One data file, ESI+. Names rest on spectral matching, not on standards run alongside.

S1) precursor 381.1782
strong (>30%): 202.0839 [C10H13NNaO2+ (loss of C10H13NO2)]
medium (5-30%): 84.0815 [C5H10N+] 86.0971 [C5H12N+] 215.1153 [C11H16N2NaO+ (loss of C9H10O3)] 291.1704 [C16H23N2O3+ (loss of C4H3NaO)]
weak (<5%): 70.0658 72.0813 112.0762 [C6H10NO+] 126.0919 [C7H12NO+] 234.1144 261.1225 314.2648 336.2282 363.1361
What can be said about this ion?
The ion is C20H26N2NaO4+. Estimated probability 0.97. Eluted at 8.4 min.

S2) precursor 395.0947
strong (>30%): 395.0948 [precursor]
medium (5-30%): 149.0210 [C6H6NaO3+]
weak (<5%): 86.0970 109.0291 [C6H5O2+] 125.0211 [C4H6NaO3+] 148.0135 209.0418 [C8H10NaO5+ (loss of C8H10O5)] 269.0634 [C10H14NaO7+ (loss of C6H6O3)] 350.2147
Identity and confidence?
Ion C16H20NaO10+, likely [M+Na]+ of C16H20O10; structure open. Estimated probability 0.98. Eluted at 8.7 min.
Candidates for C16H20O10 [M+Na]+, with the chance of each: CC(=O)OCC1OC(Oc2c(C)occc2=O)C(O)C(OC(C)=O)C1O (in silico): 0.05 | CC(=O)OCC1OC(Oc2c(C)occc2=O)C(O)C(O)C1OC(C)=O (in silico): 0.05 | none of these: 0.90

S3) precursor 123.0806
strong (>30%): 79.0185 [C5H3O+ (loss of C3H8)] 95.0496 [C6H7O+ (loss of C2H4)] 123.0806 [precursor]
medium (5-30%): 70.0132 81.0704 [C6H9+ (loss of C2H2O)] 88.0237 95.0860 [C7H11+ (loss of CO)] 100.0247
weak (<5%): 79.0548 93.0703 105.0450 105.0703 118.0352
Identity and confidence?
Ion C8H11O+, likely [M+H]+ of C8H10O; structure open. Estimated probability 0.97. Eluted at 8.7 min.
Candidates for C8H10O [M+H]+, with the chance of each: 4-Ethylphenol, CCc1ccc(O)cc1: 0.06 | 1-Phenylethanol, CC(O)c1ccccc1: 0.05 | 2-Methylbenzyl alcohol, Cc1ccccc1CO: 0.04 | 2,6-Xylenol, Cc1cccc(C)c1O: 0.03 | none of these: 0.82

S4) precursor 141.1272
strong (>30%): 71.0498 [C4H7O+ (loss of C5H10)] 71.0862 [C5H11+ (loss of C4H6O)] 81.0705 [C6H9+ (loss of C3H8O)] 95.0860 [C7H11+ (loss of C2H6O)] 99.0809 [C6H11O+ (loss of C3H6)] 116.9722 141.1274 [precursor]
medium (5-30%): 71.0133 75.1004 79.0548 [C6H7+ (loss of C3H10O)] 83.0498 [C5H7O+ (loss of C4H10)] 85.0653 [C5H9O+ (loss of C4H8)] 85.1018 [C6H13+ (loss of C3H4O)] 95.0495 97.0651 [C6H9O+ (loss of C3H8)] 112.9671 113.0965 [C7H13O+ (loss of C2H4)] 117.9602 117.9742 118.9676 123.0807 123.1170 [C9H15+ (loss of H2O)] 130.9773 135.9561
weak (<5%): 74.0971 97.1018 [C7H13+ (loss of C2H4O)] 125.9726 132.9670
Identity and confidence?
The ion is C9H17O+. Estimated probability 1.00. Eluted at 8.9 min.

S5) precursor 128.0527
strong (>30%): 128.0529 [precursor]
medium (5-30%): 85.0074 86.0969 94.0656 [C6H8N+ (loss of H2S)] 95.0734 113.0296
weak (<5%): 70.0658 [C4H8N+ (loss of C2H2S)] 80.0500 [C5H6N+ (loss of CH4S)] 82.0372 82.0657 [C5H8N+ (loss of CH2S)] 82.0737 83.0859 84.0102 86.0064 [C3H4NS+ (loss of C3H6)] 86.9562 86.9643 87.0269 [C4H7S+ (loss of C2H3N)] 94.0126 100.0247 100.0764 101.0421 [C5H9S+ (loss of HCN)] 104.9523 110.0320 110.0605 110.0684 111.0266 [C6H7S+ (loss of NH3)] 112.0217 [C5H6NS+ (loss of CH4)] 116.9719
What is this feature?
Ion C6H10NS+, likely [M+H]+ of C6H9NS; structure open. Estimated probability 0.92. Eluted at 8.9 min.

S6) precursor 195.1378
strong (>30%): 79.0548 [C6H7+ (loss of C6H12O2)] 93.0704 [C7H9+ (loss of C5H10O2)] 125.0599 [C7H9O2+ (loss of C5H10)] 135.1169 [C10H15+ (loss of C2H4O2)]
medium (5-30%): 81.0705 [C6H9+ (loss of C6H10O2)] 83.0497 [C5H7O+ (loss of C7H12O)] 91.0547 [C7H7+ (loss of C5H12O2)] 95.0497 [C6H7O+ (loss of C6H12O)] 95.0860 [C7H11+ (loss of C5H8O2)] 97.0652 [C6H9O+ (loss of C6H10O)] 107.0859 [C8H11+ (loss of C4H8O2)] 109.0652 [C7H9O+ (loss of C5H10O)] 121.0649 [C8H9O+ (loss of C4H10O)] 133.1013 [C10H13+ (loss of C2H6O2)] 135.0442 135.0808 [C9H11O+ (loss of C3H8O)] 136.0475 139.0754 [C8H11O2+ (loss of C4H8)] 148.9772 149.1326 [C11H17+ (loss of CH2O2)] 153.0912 [C9H13O2+ (loss of C3H6)] 153.1273 [C10H17O+ (loss of C2H2O)] 159.1168 [C12H15+ (loss of 2 H2O)] 177.1274 [C12H17O+ (loss of H2O)] 195.1381 [precursor]
weak (<5%): 107.0496 [C7H7O+ (loss of C5H12O)] 111.0808 [C7H11O+ (loss of C5H8O)] 121.1012 [C9H13+ (loss of C3H6O2)]
What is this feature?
The ion is C12H19O2+. Estimated probability 1.00. Eluted at 8.9 min.

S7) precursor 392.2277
strong (>30%): 135.1169 [C10H15+] 195.1381 [C12H19O2+ (loss of C6H15NO6)]
medium (5-30%): 79.0548 [C6H7+] 85.0289 [C4H5O2+] 86.0969 93.0702 [C7H9+] 97.0289 [C5H5O2+] 107.0858 [C8H11+] 125.0600 [C7H9O2+] 133.1012 [C10H13+] 139.0754 [C8H11O2+] 149.0232 [C8H5O3+] 149.1329 [C11H17+] 150.0269 177.1273 [C12H17O+]
weak (<5%): 81.0706 83.0499 83.0741 91.0547 [C7H7+] 107.0495 [C7H7O+] 117.0692 120.9296 127.0394 [C6H7O3+] 145.0498 153.0902 153.1271 159.1166
Which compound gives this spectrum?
The ion is C18H34NO8+. Likely class: Fatty Acyls. Estimated probability 1.00. Eluted at 8.9 min.

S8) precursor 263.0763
strong (>30%): 221.0296 [C7H9O8+ (loss of C3H6)] 245.0660 [C10H13O7+ (loss of H2O)]
medium (5-30%): 128.0531 171.0141 [C3H7O8+ (loss of C7H8)] 195.0505 [C6H11O7+ (loss of C4H4O)] 263.0768 [precursor]
weak (<5%): 153.0032 161.0624
What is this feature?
Formula only (level 4): C10H14O8, [M+H]+. Eluted at 8.9 min.

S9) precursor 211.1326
strong (>30%): 151.1118 [C10H15O+ (loss of C2H4O2)]
medium (5-30%): 81.0705 [C6H9+ (loss of C6H10O3)] 95.0860 [C7H11+ (loss of C5H8O3)] 97.0651 [C6H9O+ (loss of C6H10O2)] 107.0859 [C8H11+ (loss of C4H8O3)] 109.0651 [C7H9O+ (loss of C5H10O2)] 109.1016 [C8H13+ (loss of C4H6O3)] 111.0444 [C6H7O2+ (loss of C6H12O)] 119.0857 [C9H11+ (loss of C3H8O3)] 121.1014 [C9H13+ (loss of C3H6O3)] 123.0807 [C8H11O+ (loss of C4H8O2)] 123.1170 [C9H15+ (loss of C3H4O3)] 133.1013 [C10H13+ (loss of C2H6O3)] 147.1169 [C11H15+ (loss of CH2O2 + H2O)] 165.1272 [C11H17O+ (loss of CH2O2)] 169.0860 [C9H13O3+ (loss of C3H6)] 175.1119 [C12H15O+ (loss of 2 H2O)] 193.1222 [C12H17O2+ (loss of H2O)] 211.1305
weak (<5%): 93.0705 [C7H9+ (loss of C5H10O3)] 95.0496 105.0700 [C8H9+ (loss of C4H10O3)] 113.0600 115.0760 123.0420 137.0959 [C9H13O+ (loss of C3H6O2)] 151.0757 157.1013
Annotation?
Ion C12H19O3+, likely [M+H]+ of C12H18O3; structure open. Estimated probability 0.85. Eluted at 9.0 min.

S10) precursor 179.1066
strong (>30%): 91.0547 [C7H7+ (loss of C4H8O2)]
medium (5-30%): 116.0023 116.9720 138.1000 139.9877 152.1070 162.0908 163.0756 [C10H11O2+ (loss of CH4)] 174.9854 175.0285
weak (<5%): 71.0498 77.0047 78.0339 97.9916 107.0734 113.9644 120.0812 128.9512 134.0120 134.1049 137.0959 138.0904 138.9802 155.9745 157.0175 160.0560 162.0550
What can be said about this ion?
Ion C11H15O2+, likely [M+H]+ of C11H14O2; structure open. Likely class: Benzene and substituted derivatives. Estimated probability 0.94. Eluted at 9.0 min.
Candidates for C11H14O2 [M+H]+, with the chance of each: Benzyl isobutyrate, CC(C)C(=O)OCc1ccccc1: 0.18 | none of these: 0.82

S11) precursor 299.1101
strong (>30%): 299.1100 [precursor]
medium (5-30%): 123.0420 [C5H8NaO2+ (loss of C7H12O5)] 195.0626 [C8H12NaO4+ (loss of C4H8O3)] 213.0732 [C8H14NaO5+ (loss of C4H6O2)]
weak (<5%): 79.0594 81.0705 [C6H9+] 82.9529 86.0971 95.0860 [C7H11+] 107.0862 [C8H11+ (loss of C4H9NaO7)] 109.0655 [C7H9O+ (loss of C5H11NaO6)] 109.1019 [C8H13+ (loss of C4H7NaO7)] 119.0862 [C9H11+ (loss of C3H9NaO7)] 121.1015 [C9H13+ (loss of C3H7NaO7)] 127.0376 [C4H8NaO3+ (loss of C8H12O4)] 133.0644 [C9H9O+ (loss of C3H11NaO6)] 211.0940 [C9H16NaO4+ (loss of C3H4O3)] 254.1372 282.3152 283.0298
Which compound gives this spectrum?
Ion C12H20NaO7+, likely [M+Na]+ of C12H20O7; structure open. Estimated probability 0.96. Eluted at 9.0 min.

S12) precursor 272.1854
strong (>30%): 272.1852 [precursor]
medium (5-30%): 82.0656 [C5H8N+ (loss of C9H18O4)] 84.0813 [C5H10N+ (loss of C9H16O4)] 85.0655 [C5H9O+ (loss of C9H17NO3)] 95.0861 [C7H11+ (loss of C7H15NO4)] 100.0761 [C5H10NO+ (loss of C9H16O3)] 110.0970 [C7H12N+ (loss of C7H14O4)] 156.1016 [C8H14NO2+ (loss of C6H12O2)] 184.0970 [C9H14NO3+ (loss of C5H12O)] 194.1539 [C12H20NO+ (loss of C2H6O3)] 196.1701 [C12H22NO+ (loss of C2H4O3)] 207.9725 212.1647 [C12H22NO2+ (loss of C2H4O2)] 254.1753 [C14H24NO3+ (loss of H2O)]
weak (<5%): 88.0397 [C3H6NO2+ (loss of C11H20O2)] 93.0708 [C7H9+ (loss of C7H17NO4)] 102.0554 [C4H8NO2+ (loss of C10H18O2)] 109.1016 [C8H13+ (loss of C6H13NO4)] 111.0445 [C6H7O2+ (loss of C8H19NO2)] 144.1020 [C7H14NO2+ (loss of C7H12O2)] 152.0713 154.0860 [C8H12NO2+ (loss of C6H14O2)] 155.0938 161.0121 166.1586 167.1068 [C10H15O2+ (loss of C4H11NO2)] 172.0965 [C8H14NO3+ (loss of C6H12O)] 254.2465
What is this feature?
The ion is C14H26NO4+. Estimated probability 0.96. Eluted at 9.0 min.

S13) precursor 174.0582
strong (>30%): 100.0398 [C4H6NO2+ (loss of C3H6S)] 128.0530 [C6H10NS+ (loss of CH2O2)]
medium (5-30%): 146.0634 [C6H12NOS+ (loss of CO)] 174.0584 [precursor]
weak (<5%): 86.0065 [C3H4NS+ (loss of C4H8O2)] 94.0656 95.0735 102.0376 [C4H8NS+ (loss of C3H4O2)] 113.0298 148.9772
Annotation?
Ion C7H12NO2S+; neutral C7H11NO2S, RDBE 3; structure open. Eluted at 9.0 min.

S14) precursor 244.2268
strong (>30%): 74.0607 [C3H8NO+ (loss of C11H22O)] 226.2167 [C14H28NO+ (loss of H2O)] 244.2275 [precursor]
medium (5-30%): 70.0658 [C4H8N+ (loss of C10H22O2)] 86.0606 [C4H8NO+ (loss of C10H22O)] 95.0133 100.0762 [C5H10NO+ (loss of C9H20O)] 112.0397 121.1014 [C9H13+ (loss of C5H17NO2)] 123.0807 [C8H11O+ (loss of C6H19NO)] 164.0704 167.1067 198.0585
weak (<5%): 71.0865 81.9218 87.0269 90.9482 95.0861 109.0649 118.0867 136.0767 149.0960 169.0857 184.2066 192.0651 192.9114 210.9218 220.9057
Which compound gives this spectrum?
Ion C14H30NO2+, likely [M+H]+ of C14H29NO2; structure open. Estimated probability 0.78. Eluted at 9.1 min.

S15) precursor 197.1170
strong (>30%): 107.0859 [C8H11+ (loss of C3H6O3)] 133.1013 [C10H13+ (loss of CH2O2 + H2O)] 135.1169 [C10H15+ (loss of CH2O3)] 161.0960 [C11H13O+ (loss of 2 H2O)] 179.1067 [C11H15O2+ (loss of H2O)] 197.1171 [precursor]
medium (5-30%): 79.0548 [C6H7+ (loss of C5H10O3)] 81.0705 [C6H9+ (loss of C5H8O3)] 91.0547 [C7H7+ (loss of C4H10O3)] 93.0703 [C7H9+ (loss of C4H8O3)] 95.0496 [C6H7O+ (loss of C5H10O2)] 95.0860 [C7H11+ (loss of C4H6O3)] 105.0702 [C8H9+ (loss of C3H8O3)] 109.0654 [C7H9O+ (loss of C4H8O2)] 109.1016 [C8H13+ (loss of C3H4O3)] 113.0602 [C6H9O2+ (loss of C5H8O)] 119.0858 [C9H11+ (loss of C2H6O3)] 123.0805 [C8H11O+ (loss of C3H6O2)] 137.0961 [C9H13O+ (loss of C2H4O2)] 151.1118 [C10H15O+ (loss of CH2O2)]
weak (<5%): 83.0496 [C5H7O+ (loss of C6H10O2)] 85.0288 97.0651 111.0806 121.0651 [C8H9O+ (loss of C3H8O2)] 121.1012 137.0598 [C8H9O2+ (loss of C3H8O)] 139.0756
What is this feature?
Loliolide, C11H16O3, [M+H]+, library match (level 2). SMILES O=C1C=C2C(C)(C)CC(O)CC2(C)O1. Belongs to Organoheterocyclic compounds > Benzofurans. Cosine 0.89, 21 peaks. Eluted at 9.1 min.

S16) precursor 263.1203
strong (>30%): 128.0530 [C6H10NS+ (loss of C8H9NO)] 263.1212 [precursor]
medium (5-30%): 86.0064 [C3H4NS+ (loss of C11H15NO)] 91.0547 [C7H7+ (loss of C7H12N2OS)] 111.0920 [C6H11N2+ (loss of C8H8OS)] 145.0794 [C6H13N2S+ (loss of C8H6O)] 221.0296 245.0659
weak (<5%): 102.0376 113.0297 139.0867 171.0138
Which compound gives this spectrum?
Ion C14H19N2OS+, likely [M+H]+ of C14H18N2OS; structure open. Likely class: Benzene and substituted derivatives. Estimated probability 0.94. Eluted at 9.2 min.
Candidates for C14H18N2OS [M+H]+, with the chance of each: 2-phenyl-N-(piperidine-1-carbothioyl)acetamide, O=C(Cc1ccccc1)NC(=S)N1CCCCC1: 0.06 | CC(C)C1=NC(NC(=O)Cc2ccccc2)CS1 (in silico): 0.04 | none of these: 0.90

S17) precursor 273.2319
strong (>30%): 163.1229 [C10H15N2+ (loss of C8H14)] 273.2324 [precursor]
medium (5-30%): 188.1438 [C13H18N+ (loss of C5H11N)] 216.1620 [C14H20N2+•] 244.2058 [C17H26N+ (loss of CH3N)]
weak (<5%): 72.0815 136.1119 [C9H14N+ (loss of C9H15N)] 138.1277 148.0995 189.1388 192.0332 200.1435
Best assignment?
The ion is C18H29N2+. Estimated probability 0.96. Eluted at 9.2 min.

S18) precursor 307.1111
strong (>30%): 91.0548 [C7H7+] 189.0693 [C7H13N2O2S+ (loss of C8H6O)] 307.1113 [precursor]
medium (5-30%): 126.0373 [C6H8NS+ (loss of C9H11NO3)] 143.0638 [C6H11N2S+ (loss of C9H8O3)] 160.0429 [C6H10NO2S+ (loss of C9H9NO)] 261.1062 [C14H17N2OS+ (loss of CH2O2)] 289.1007 [C15H17N2O2S+ (loss of H2O)]
weak (<5%): 74.0064 87.0269 [C4H7S+] 114.0376 146.0600 [C9H8NO+ (loss of C6H11NO2S)] 190.0536 249.1102
Which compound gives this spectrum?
Tentative composition C15H19N2O3S+. Estimated probability 0.60. Eluted at 9.2 min.
Candidates for C15H18N2O3S [M+H]+, with the chance of each: CC1(C)SC(CNC(=O)Cc2ccccc2)=NC1C(=O)O (in silico): 0.13 | none of these: 0.87

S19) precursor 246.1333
strong (>30%): 109.0652 [C7H9O+ (loss of C4H11NO4)] 169.0860 [C9H13O3+ (loss of C2H7NO2)]
medium (5-30%): 70.0658 81.0706 [C6H9+ (loss of C5H11NO5)] 88.0762 106.0866 111.0444 [C6H7O2+ (loss of C5H13NO3)] 123.0805 [C8H11O+ (loss of C3H9NO4)] 165.0918 [C10H13O2+ (loss of CH7NO3)] 193.1225 200.0706 205.0846 207.9724 228.2320 229.1069 [C11H17O5+ (loss of NH3)]
weak (<5%): 127.0753 137.0957 141.0911 [C8H13O2+ (loss of C3H7NO3)] 211.0977 211.1322
Which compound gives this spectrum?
Ion C11H20NO5+, likely [M+NH4]+ of C11H16O5; structure open. Estimated probability 0.96. Eluted at 9.3 min.

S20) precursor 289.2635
strong (>30%): 154.1591 [C10H20N+ (loss of C9H13N)] 289.2638 [precursor]
medium (5-30%): 136.1122 [C9H14N+ (loss of C10H19N)]
weak (<5%): 70.0658 243.1499 271.1443
What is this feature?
The ion is C19H33N2+. Estimated probability 0.99. Eluted at 9.4 min.

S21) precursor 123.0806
strong (>30%): 79.0185 [C5H3O+ (loss of C3H8)] 88.0237 123.0807 [precursor]
medium (5-30%): 70.0133 81.0704 [C6H9+ (loss of C2H2O)] 95.0860 [C7H11+ (loss of CO)] 100.0247
weak (<5%): 79.0549 95.0496 118.0351
Identity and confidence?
Ion C8H11O+, likely [M+H]+ of C8H10O; structure open. Estimated probability 0.96. Eluted at 9.4 min.

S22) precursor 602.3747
strong (>30%): 215.1281 [C11H19O4+]
medium (5-30%): 83.0863 [C6H11+] 86.0969 89.0605 [C4H9O2+] 97.1019 [C7H13+] 133.0868 [C6H13O3+] 140.0690 208.9821 215.1601 259.1547 [C13H23O5+] 287.1336 [C10H23O9+] 303.1804 [C15H27O6+] 347.2094 419.2441 434.1454 522.8774 543.2290 572.1422
weak (<5%): 73.0294 [C3H5O2+] 107.0858 [C8H11+] 146.9833
Identity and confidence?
Ion C27H56NO13+, likely [M+NH4]+ of C27H52O13; structure open. Estimated probability 0.93. Eluted at 9.4 min.
Candidates for C27H52O13 [M+NH4]+, with the chance of each: O=C(O)CCCCCCCC(=O)OCCOCCOCCOCCOCCOCCOCCOCCOCCO (in silico): 0.15 | O=C(CCCCCCCC(=O)OCCOCCOCCOCCOCCO)OCCOCCOCCOCCO (in silico): 0.07 | none of these: 0.78

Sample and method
Source given for the study: Streptomyces
Acquired on: Q Exactive
Dataset: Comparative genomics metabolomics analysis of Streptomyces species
